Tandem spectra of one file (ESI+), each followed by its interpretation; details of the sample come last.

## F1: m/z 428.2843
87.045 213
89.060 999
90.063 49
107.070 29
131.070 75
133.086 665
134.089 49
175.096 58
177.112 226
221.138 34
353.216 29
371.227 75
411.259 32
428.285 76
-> C19H42NO9+; most likely C19H38O9 as [M+NH4]+. No structure assigned. RT = 189 s.
Annotated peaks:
  87.045 = C4H7O2+
  89.060 = C4H9O2+
  131.070 = C6H11O3+
  175.096 = C8H15O4+
  177.112 = C8H17O4+
  371.227 = C16H35O9+ (loss of C3H7N)
  428.285 = C19H42NO9+ precursor

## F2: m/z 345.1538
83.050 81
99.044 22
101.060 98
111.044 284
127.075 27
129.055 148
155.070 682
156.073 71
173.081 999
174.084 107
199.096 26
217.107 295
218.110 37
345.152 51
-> The ion is C16H25O8+. RT = 190 s.
Annotated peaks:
  83.050 = C5H7O+
  101.060 = C5H9O2+
  111.044 = C6H7O2+
  129.055 = C6H9O3+
  173.081 = C8H13O4+ (loss of C8H12O4)
  217.107 = C10H17O5+ (loss of C6H8O3)
  345.152 = C16H25O8+ precursor

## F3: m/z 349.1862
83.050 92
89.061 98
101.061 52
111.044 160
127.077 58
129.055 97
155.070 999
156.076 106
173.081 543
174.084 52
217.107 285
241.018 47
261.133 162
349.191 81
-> C16H29O8+; most likely C16H28O8 as [M+H]+. No structure assigned. RT = 190 s.
Annotated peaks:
  83.050 = C5H7O+
  89.061 = C4H9O2+
  101.061 = C5H9O2+
  111.044 = C6H7O2+
  127.077 = C7H11O2+
  129.055 = C6H9O3+
  173.081 = C8H13O4+ (loss of C8H16O4)
  217.107 = C10H17O5+ (loss of C6H12O3)
  261.133 = C12H21O6+ (loss of C4H8O2)
  349.191 = C16H29O8+ precursor

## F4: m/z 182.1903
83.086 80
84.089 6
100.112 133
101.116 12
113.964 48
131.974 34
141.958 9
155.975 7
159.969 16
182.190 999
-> The ion is C12H24N+. RT = 191 s.
Annotated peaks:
  83.086 = C6H11+ (loss of C6H13N)
  100.112 = C6H14N+ (loss of C6H10)
  182.190 = C12H24N+ precursor

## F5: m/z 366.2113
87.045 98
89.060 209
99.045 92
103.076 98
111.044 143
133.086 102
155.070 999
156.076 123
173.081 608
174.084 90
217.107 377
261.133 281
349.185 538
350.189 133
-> C16H32NO8+; most likely C16H28O8 as [M+NH4]+. No structure assigned. RT = 191 s.
Annotated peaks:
  87.045 = C4H7O2+
  89.060 = C4H9O2+
  99.045 = C5H7O2+
  103.076 = C5H11O2+
  111.044 = C6H7O2+
  173.081 = C8H13O4+ (loss of C8H19NO4)
  217.107 = C10H17O5+ (loss of C6H15NO3)
  261.133 = C12H21O6+ (loss of C4H11NO2)
  349.185 = C16H29O8+ (loss of NH3)

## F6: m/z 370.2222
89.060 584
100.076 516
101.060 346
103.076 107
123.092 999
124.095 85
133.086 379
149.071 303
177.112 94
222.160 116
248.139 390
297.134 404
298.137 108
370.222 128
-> C20H28N5O2+; most likely C20H27N5O2 as [M+H]+. No structure assigned. RT = 192 s.
Annotated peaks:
  100.076 = C5H10NO+
  101.060 = C5H9O2+
  103.076 = C5H11O2+
  123.092 = C7H11N2+
  149.071 = C8H9N2O+
  222.160 = C12H20N3O+ (loss of C8H8N2O)
  248.139 = C13H18N3O2+ (loss of C7H10N2)
  297.134 = C16H17N4O2+ (loss of C4H11N)
  370.222 = C20H28N5O2+ precursor

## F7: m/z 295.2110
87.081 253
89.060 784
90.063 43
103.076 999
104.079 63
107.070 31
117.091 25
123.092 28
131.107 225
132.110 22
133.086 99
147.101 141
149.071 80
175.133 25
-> C14H31O6+; most likely C14H30O6 as [M+H]+. No structure assigned. RT = 192 s.
Annotated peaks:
  87.081 = C5H11O+
  89.060 = C4H9O2+
  103.076 = C5H11O2+ (loss of C9H20O4)
  131.107 = C7H15O2+ (loss of C7H16O4)
  147.101 = C7H15O3+ (loss of C7H16O3)
Possible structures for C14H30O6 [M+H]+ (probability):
  CCCOCCOCCOCCOCCOCCOC (0.21)
  COCCOCCOCCOCCOCCOC(C)C (0.06)
  something else (0.73)

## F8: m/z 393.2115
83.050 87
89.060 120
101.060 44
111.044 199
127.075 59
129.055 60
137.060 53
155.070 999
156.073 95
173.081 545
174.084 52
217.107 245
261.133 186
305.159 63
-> C18H33O9+; most likely C18H32O9 as [M+H]+. No structure assigned. RT = 193 s.
Annotated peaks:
  83.050 = C5H7O+
  89.060 = C4H9O2+
  101.060 = C5H9O2+
  111.044 = C6H7O2+
  127.075 = C7H11O2+
  129.055 = C6H9O3+
  137.060 = C8H9O2+
  173.081 = C8H13O4+
  217.107 = C10H17O5+ (loss of C8H16O4)
  261.133 = C12H21O6+ (loss of C6H12O3)
  305.159 = C14H25O7+ (loss of C4H8O2)

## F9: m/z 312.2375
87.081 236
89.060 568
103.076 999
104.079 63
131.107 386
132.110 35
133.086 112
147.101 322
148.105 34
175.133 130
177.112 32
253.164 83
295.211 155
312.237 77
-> C14H34NO6+; most likely C14H30O6 as [M+NH4]+. No structure assigned. Likely class: Organooxygen compounds. RT = 193 s.
Annotated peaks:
  87.081 = C5H11O+
  89.060 = C4H9O2+
  103.076 = C5H11O2+
  131.107 = C7H15O2+ (loss of C7H19NO4)
  147.101 = C7H15O3+ (loss of C7H19NO3)
  253.164 = C11H25O6+ (loss of C3H9N)
  295.211 = C14H31O6+ (loss of NH3)
  312.237 = C14H34NO6+ precursor
Possible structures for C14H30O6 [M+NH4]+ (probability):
  CCCOCCOCCOCCOCCOCCOC (0.26)
  COCCOCCOCCOCCOCCOC(C)C (0.06)
  something else (0.68)

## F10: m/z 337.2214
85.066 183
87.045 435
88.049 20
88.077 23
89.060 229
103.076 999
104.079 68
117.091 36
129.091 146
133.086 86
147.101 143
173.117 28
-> C16H33O7+; most likely C16H32O7 as [M+H]+. No structure assigned. RT = 194 s.
Annotated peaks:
  85.066 = C5H9O+
  87.045 = C4H7O2+
  89.060 = C4H9O2+
  103.076 = C5H11O2+
  129.091 = C7H13O2+
  147.101 = C7H15O3+ (loss of C9H18O4)
Possible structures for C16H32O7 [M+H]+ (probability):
  C=CCOCCOCCOCCOCCOCCOCCOC (0.45)
  something else (0.55)

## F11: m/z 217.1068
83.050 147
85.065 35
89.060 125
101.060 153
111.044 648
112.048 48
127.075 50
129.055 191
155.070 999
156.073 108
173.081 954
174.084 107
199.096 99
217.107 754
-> The ion is C10H17O5+. May be an in-source fragment. RT = 195 s.
Annotated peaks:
  83.050 = C5H7O+ (loss of C5H10O4)
  89.060 = C4H9O2+ (loss of C6H8O3)
  101.060 = C5H9O2+ (loss of C5H8O3)
  111.044 = C6H7O2+ (loss of C4H10O3)
  127.075 = C7H11O2+ (loss of C3H6O3)
  129.055 = C6H9O3+ (loss of C4H8O2)
  173.081 = C8H13O4+ (loss of C2H4O)
  199.096 = C10H15O4+ (loss of H2O)
  217.107 = C10H17O5+ precursor

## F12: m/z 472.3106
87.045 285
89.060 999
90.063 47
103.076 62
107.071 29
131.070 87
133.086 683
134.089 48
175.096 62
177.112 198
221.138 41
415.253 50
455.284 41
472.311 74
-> C21H46NO10+; most likely C21H42O10 as [M+NH4]+. No structure assigned. RT = 196 s.
Annotated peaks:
  87.045 = C4H7O2+
  89.060 = C4H9O2+
  103.076 = C5H11O2+
  131.070 = C6H11O3+
  175.096 = C8H15O4+
  177.112 = C8H17O4+
  221.138 = C10H21O5+
  415.253 = C18H39O10+ (loss of C3H7N)
  455.284 = C21H43O10+ (loss of NH3)
  472.311 = C21H46NO10+ precursor
Possible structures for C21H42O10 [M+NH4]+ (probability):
  C=C(C)OCCOCCOCCOCCOCCOCCOCCOCCOCCO (in silico) (0.08)
  CC1(C)OCCOCCOCCOCCOCCOCCOCCOCCOCCO1 (in silico) (0.04)
  something else (0.88)

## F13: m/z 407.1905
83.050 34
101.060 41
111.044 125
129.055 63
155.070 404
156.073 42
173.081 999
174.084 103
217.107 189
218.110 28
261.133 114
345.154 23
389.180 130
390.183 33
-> C18H31O10+; most likely C18H30O10 as [M+H]+. No structure assigned. Likely class: Carboxylic acids and derivatives. RT = 196 s.
Annotated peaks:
  101.060 = C5H9O2+
  111.044 = C6H7O2+
  129.055 = C6H9O3+
  173.081 = C8H13O4+
  217.107 = C10H17O5+ (loss of C8H14O5)
  261.133 = C12H21O6+ (loss of C6H10O4)
  389.180 = C18H29O9+ (loss of H2O)

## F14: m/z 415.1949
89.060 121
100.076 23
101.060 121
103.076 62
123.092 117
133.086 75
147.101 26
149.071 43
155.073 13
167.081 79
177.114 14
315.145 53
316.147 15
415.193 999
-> The ion is C20H31O9+. This ion alone may not settle the call. RT = 199 s.
Annotated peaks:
  89.060 = C4H9O2+
  101.060 = C5H9O2+
  103.076 = C5H11O2+
  147.101 = C7H15O3+
  177.114 = C8H17O4+
  315.145 = C15H23O7+ (loss of C5H8O2)
  415.193 = C20H31O9+ precursor

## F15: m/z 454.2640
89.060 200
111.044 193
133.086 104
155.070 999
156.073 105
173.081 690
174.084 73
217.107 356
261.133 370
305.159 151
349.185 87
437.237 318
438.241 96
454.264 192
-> C20H40NO10+; most likely C20H36O10 as [M+NH4]+. No structure assigned. RT = 199 s.
Annotated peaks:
  89.060 = C4H9O2+
  111.044 = C6H7O2+
  173.081 = C8H13O4+
  217.107 = C10H17O5+
  261.133 = C12H21O6+ (loss of C8H19NO4)
  305.159 = C14H25O7+ (loss of C6H15NO3)
  349.185 = C16H29O8+ (loss of C4H11NO2)
  437.237 = C20H37O10+ (loss of NH3)
  454.264 = C20H40NO10+ precursor
Possible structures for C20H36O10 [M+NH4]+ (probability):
  O=C1CCCCC(=O)OCCOCCOCCOCCOCCOCCOCCO1 (in silico) (0.15)
  something else (0.85)

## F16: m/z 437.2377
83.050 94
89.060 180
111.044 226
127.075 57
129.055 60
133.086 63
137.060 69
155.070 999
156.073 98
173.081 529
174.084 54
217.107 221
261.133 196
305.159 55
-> C20H37O10+; most likely C20H36O10 as [M+H]+. No structure assigned. RT = 199 s.
Annotated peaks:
  83.050 = C5H7O+
  89.060 = C4H9O2+
  111.044 = C6H7O2+
  127.075 = C7H11O2+
  129.055 = C6H9O3+
  137.060 = C8H9O2+
  173.081 = C8H13O4+
  217.107 = C10H17O5+
  261.133 = C12H21O6+ (loss of C8H16O4)
  305.159 = C14H25O7+ (loss of C6H12O3)
Possible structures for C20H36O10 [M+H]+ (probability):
  O=C1CCCCC(=O)OCCOCCOCCOCCOCCOCCOCCO1 (in silico) (0.14)
  something else (0.86)

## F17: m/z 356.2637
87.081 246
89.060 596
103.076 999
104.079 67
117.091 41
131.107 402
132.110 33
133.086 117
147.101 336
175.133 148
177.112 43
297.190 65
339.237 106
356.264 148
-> C16H38NO7+; most likely C16H34O7 as [M+NH4]+. No structure assigned. RT = 199 s.
Annotated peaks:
  87.081 = C5H11O+
  89.060 = C4H9O2+
  103.076 = C5H11O2+
  117.091 = C6H13O2+
  131.107 = C7H15O2+
  147.101 = C7H15O3+
  175.133 = C9H19O3+ (loss of C7H19NO4)
  177.112 = C8H17O4+ (loss of C8H21NO3)
  297.190 = C13H29O7+ (loss of C3H9N)
  339.237 = C16H35O7+ (loss of NH3)
  356.264 = C16H38NO7+ precursor
Possible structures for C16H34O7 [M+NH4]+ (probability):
  CCCOCCOCCOCCOCCOCCOCCOC (0.26)
  COCCOCCOCCOCCOCCOCCOC(C)C (0.12)
  something else (0.62)

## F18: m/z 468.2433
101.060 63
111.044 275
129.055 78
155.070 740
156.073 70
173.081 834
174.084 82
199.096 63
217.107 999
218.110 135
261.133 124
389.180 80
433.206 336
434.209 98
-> C20H38NO11+; most likely C20H34O11 as [M+NH4]+. No structure assigned. RT = 199 s.
Annotated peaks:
  101.060 = C5H9O2+
  111.044 = C6H7O2+
  129.055 = C6H9O3+
  173.081 = C8H13O4+
  199.096 = C10H15O4+
  217.107 = C10H17O5+
  261.133 = C12H21O6+
  389.180 = C18H29O9+ (loss of C2H9NO2)
  433.206 = C20H33O10+ (loss of H2O + NH3)
Possible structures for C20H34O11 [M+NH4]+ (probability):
  O=C(O)CCCCC(=O)OCCOCCOCCOCCOC(=O)CCCCC(=O)O (0.07)
  O=C(CCCCC(=O)OCCOCCOC(=O)CCCCC(=O)OCCO)OCCO (in silico) (0.05)
  something else (0.88)

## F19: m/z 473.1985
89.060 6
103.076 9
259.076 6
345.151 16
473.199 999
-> C20H34NaO11+; most likely C20H34O11 as [M+Na]+. No structure assigned. This ion alone may not settle the call. RT = 200 s.
Annotated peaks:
  89.060 = C4H9O2+
  103.076 = C5H11O2+
  473.199 = C20H34NaO11+ precursor

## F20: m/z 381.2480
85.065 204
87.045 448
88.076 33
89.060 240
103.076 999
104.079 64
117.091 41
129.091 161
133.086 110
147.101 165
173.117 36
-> C18H37O8+; most likely C18H36O8 as [M+H]+. No structure assigned. RT = 200 s.
Annotated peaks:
  85.065 = C5H9O+
  87.045 = C4H7O2+
  89.060 = C4H9O2+
  103.076 = C5H11O2+
  117.091 = C6H13O2+
  129.091 = C7H13O2+
  147.101 = C7H15O3+
Possible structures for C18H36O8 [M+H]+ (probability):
  C=CCOCCOCCOCCOCCOCCOCCOCCOC (0.43)
  C=C(C)OCCOCCOCCOCCOCCOCCOCCOC (in silico) (0.03)
  something else (0.54)

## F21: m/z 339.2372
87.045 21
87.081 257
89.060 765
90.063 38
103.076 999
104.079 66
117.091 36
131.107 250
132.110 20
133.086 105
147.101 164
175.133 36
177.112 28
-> C16H35O7+; most likely C16H34O7 as [M+H]+. No structure assigned. RT = 200 s.
Annotated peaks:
  87.081 = C5H11O+
  89.060 = C4H9O2+
  103.076 = C5H11O2+
  131.107 = C7H15O2+
  147.101 = C7H15O3+ (loss of C9H20O4)
Possible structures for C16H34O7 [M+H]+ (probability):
  CCCOCCOCCOCCOCCOCCOCCOC (0.30)
  COCCOCCOCCOCCOCCOCCOC(C)C (0.11)
  something else (0.59)

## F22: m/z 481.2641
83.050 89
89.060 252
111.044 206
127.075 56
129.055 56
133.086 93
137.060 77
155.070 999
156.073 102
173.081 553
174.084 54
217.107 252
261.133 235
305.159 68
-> C22H41O11+; most likely C22H40O11 as [M+H]+. No structure assigned. RT = 205 s.
Annotated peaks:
  83.050 = C5H7O+
  89.060 = C4H9O2+
  111.044 = C6H7O2+
  127.075 = C7H11O2+
  129.055 = C6H9O3+
  137.060 = C8H9O2+
  173.081 = C8H13O4+
  217.107 = C10H17O5+
  261.133 = C12H21O6+
  305.159 = C14H25O7+ (loss of C8H16O4)
Possible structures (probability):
  O=C1CCCCC(=O)OCCOCCOCCOCCOCCOCCOCCOCCO1 as [M+H]+ (in silico) (0.09)
  O=C(CCCCC(=O)OCCOCCOCCOCCO)OCCOCCOCCOCCO as [M+H-H2O]+ (0.04)
  something else (0.87)

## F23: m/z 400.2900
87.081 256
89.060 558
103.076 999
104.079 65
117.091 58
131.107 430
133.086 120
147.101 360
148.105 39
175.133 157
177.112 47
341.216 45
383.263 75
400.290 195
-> C18H42NO8+; most likely C18H38O8 as [M+NH4]+. No structure assigned. RT = 205 s.
Annotated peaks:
  87.081 = C5H11O+
  89.060 = C4H9O2+
  103.076 = C5H11O2+
  117.091 = C6H13O2+
  131.107 = C7H15O2+
  147.101 = C7H15O3+
  175.133 = C9H19O3+
  177.112 = C8H17O4+
  341.216 = C15H33O8+ (loss of C3H9N)
  383.263 = C18H39O8+ (loss of NH3)
  400.290 = C18H42NO8+ precursor
Possible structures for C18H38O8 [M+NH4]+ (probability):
  CCCOCCOCCOCCOCCOCCOCCOCCOC (0.30)
  COCCOCCOCCOCCOCCOCCOCCOC(C)C (0.09)
  something else (0.61)

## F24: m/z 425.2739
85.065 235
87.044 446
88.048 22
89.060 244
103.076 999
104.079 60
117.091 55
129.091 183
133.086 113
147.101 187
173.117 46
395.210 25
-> C20H41O9+; most likely C20H40O9 as [M+H]+. No structure assigned. RT = 205 s.
Annotated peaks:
  85.065 = C5H9O+
  87.044 = C4H7O2+
  89.060 = C4H9O2+
  103.076 = C5H11O2+
  117.091 = C6H13O2+
  129.091 = C7H13O2+
  147.101 = C7H15O3+
  173.117 = C9H17O3+
Possible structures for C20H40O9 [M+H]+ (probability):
  C=CCOCCOCCOCCOCCOCCOCCOCCOCCOC (0.47)
  C=C(C)OCCOCCOCCOCCOCCOCCOCCOCCOC (in silico) (0.03)
  something else (0.50)

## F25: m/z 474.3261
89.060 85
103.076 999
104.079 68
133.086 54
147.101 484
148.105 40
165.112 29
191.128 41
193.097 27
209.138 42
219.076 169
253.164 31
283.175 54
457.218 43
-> C21H48NO10+; most likely C21H44O10 as [M+NH4]+. No structure assigned. Likely class: Organooxygen compounds. RT = 205 s.
Annotated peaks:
  89.060 = C4H9O2+
  103.076 = C5H11O2+
  147.101 = C7H15O3+
  191.128 = C9H19O4+
  209.138 = C9H21O5+
  283.175 = C12H27O7+ (loss of C9H21NO3)

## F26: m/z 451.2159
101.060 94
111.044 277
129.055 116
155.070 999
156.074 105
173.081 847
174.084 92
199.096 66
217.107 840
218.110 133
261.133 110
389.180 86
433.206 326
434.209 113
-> C20H35O11+; most likely C20H34O11 as [M+H]+. No structure assigned. Likely class: Carboxylic acids and derivatives. RT = 206 s.
Annotated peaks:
  101.060 = C5H9O2+
  111.044 = C6H7O2+
  129.055 = C6H9O3+
  173.081 = C8H13O4+
  199.096 = C10H15O4+
  217.107 = C10H17O5+
  261.133 = C12H21O6+ (loss of C8H14O5)
  389.180 = C18H29O9+ (loss of C2H6O2)
  433.206 = C20H33O10+ (loss of H2O)
Possible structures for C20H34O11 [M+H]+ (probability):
  O=C(O)CCCCC(=O)OCCOCCOC(=O)CCCCC(=O)OCCOCCO (in silico) (0.08)
  O=C(CCCCC(=O)OCCOCCOC(=O)CCCCC(=O)OCCO)OCCO (in silico) (0.06)
  something else (0.86)

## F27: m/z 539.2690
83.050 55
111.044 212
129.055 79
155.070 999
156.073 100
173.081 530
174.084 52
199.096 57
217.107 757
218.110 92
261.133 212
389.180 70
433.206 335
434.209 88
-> C24H43O13+; most likely C24H42O13 as [M+H]+. No structure assigned. RT = 208 s.
Annotated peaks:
  83.050 = C5H7O+
  111.044 = C6H7O2+
  129.055 = C6H9O3+
  173.081 = C8H13O4+
  199.096 = C10H15O4+
  217.107 = C10H17O5+
  261.133 = C12H21O6+
  389.180 = C18H29O9+ (loss of C6H14O4)
  433.206 = C20H33O10+ (loss of C4H10O3)
Possible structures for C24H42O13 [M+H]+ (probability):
  O=C(CCCCC(=O)OCCOCCOC(=O)CCCCC(=O)OCCOCCO)OCCOCCO (in silico) (0.13)
  something else (0.87)

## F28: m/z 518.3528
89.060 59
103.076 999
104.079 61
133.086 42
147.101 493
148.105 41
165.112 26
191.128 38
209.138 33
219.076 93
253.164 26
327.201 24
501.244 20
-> C23H52NO11+; most likely C23H48O11 as [M+NH4]+. No structure assigned. Likely class: Organooxygen compounds. RT = 209 s.
Annotated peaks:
  89.060 = C4H9O2+
  103.076 = C5H11O2+
  147.101 = C7H15O3+
Possible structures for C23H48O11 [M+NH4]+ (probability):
  CCOCCOCCOCCOCCOCCOCCOCCOCCOCCOCCOC (0.10)
  COCCOCCOCCOCCCOCCOCCOCCOCCOCCOCCOC (in silico) (0.09)
  something else (0.81)

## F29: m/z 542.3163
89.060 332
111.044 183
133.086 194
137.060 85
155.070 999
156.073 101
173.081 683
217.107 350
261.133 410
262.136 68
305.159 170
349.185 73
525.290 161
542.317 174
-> C24H48NO12+; most likely C24H44O12 as [M+NH4]+. No structure assigned. Likely class: Carboxylic acids and derivatives. RT = 209 s.
Annotated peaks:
  89.060 = C4H9O2+
  111.044 = C6H7O2+
  137.060 = C8H9O2+
  173.081 = C8H13O4+
  217.107 = C10H17O5+
  261.133 = C12H21O6+
  305.159 = C14H25O7+
  349.185 = C16H29O8+ (loss of C8H19NO4)
  525.290 = C24H45O12+ (loss of NH3)
  542.317 = C24H48NO12+ precursor

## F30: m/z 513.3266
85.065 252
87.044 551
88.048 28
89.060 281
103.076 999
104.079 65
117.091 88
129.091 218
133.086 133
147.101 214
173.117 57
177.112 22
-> The ion is C24H49O11+. RT = 209 s.
Annotated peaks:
  85.065 = C5H9O+
  87.044 = C4H7O2+
  89.060 = C4H9O2+
  103.076 = C5H11O2+
  117.091 = C6H13O2+
  129.091 = C7H13O2+
  147.101 = C7H15O3+
  173.117 = C9H17O3+

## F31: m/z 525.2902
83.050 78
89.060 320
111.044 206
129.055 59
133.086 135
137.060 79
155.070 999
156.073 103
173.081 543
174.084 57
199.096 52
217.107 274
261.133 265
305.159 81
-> C24H45O12+; most likely C24H44O12 as [M+H]+. No structure assigned. RT = 210 s.
Annotated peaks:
  83.050 = C5H7O+
  89.060 = C4H9O2+
  111.044 = C6H7O2+
  129.055 = C6H9O3+
  137.060 = C8H9O2+
  173.081 = C8H13O4+
  199.096 = C10H15O4+
  217.107 = C10H17O5+
  261.133 = C12H21O6+
  305.159 = C14H25O7+

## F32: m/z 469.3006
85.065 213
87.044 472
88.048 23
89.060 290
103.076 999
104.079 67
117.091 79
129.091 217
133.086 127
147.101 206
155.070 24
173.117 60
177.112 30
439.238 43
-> C22H45O10+; most likely C22H44O10 as [M+H]+. No structure assigned. Likely class: Organooxygen compounds. RT = 210 s.
Annotated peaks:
  85.065 = C5H9O+
  87.044 = C4H7O2+
  89.060 = C4H9O2+
  103.076 = C5H11O2+
  117.091 = C6H13O2+
  129.091 = C7H13O2+
  147.101 = C7H15O3+
  173.117 = C9H17O3+
Possible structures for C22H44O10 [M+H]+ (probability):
  C=CCOCCOCCOCCOCCOCCOCCOCCOCCOCCOC (0.30)
  COCCOCCOCCOCCOCCOCCOCCOCCOC1CCCCO1 (0.11)
  something else (0.59)

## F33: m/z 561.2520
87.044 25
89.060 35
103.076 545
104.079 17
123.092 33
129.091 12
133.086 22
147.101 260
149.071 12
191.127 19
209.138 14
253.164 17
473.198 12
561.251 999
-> C24H42NaO13+; most likely C24H42O13 as [M+Na]+. No structure assigned. This ion alone may not settle the call. RT = 210 s.
Annotated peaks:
  87.044 = C4H7O2+
  89.060 = C4H9O2+
  103.076 = C5H11O2+
  147.101 = C7H15O3+
  561.251 = C24H42NaO13+ precursor

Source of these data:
Organism: Homo sapiens
MS platform: Q Exactive
Preparation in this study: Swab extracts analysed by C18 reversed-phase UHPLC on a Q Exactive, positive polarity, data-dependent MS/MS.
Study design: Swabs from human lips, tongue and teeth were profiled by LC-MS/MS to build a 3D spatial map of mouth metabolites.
Material: mouth swab
Method: C18 RP-UHPLC, Q Exactive, positive mode
Title: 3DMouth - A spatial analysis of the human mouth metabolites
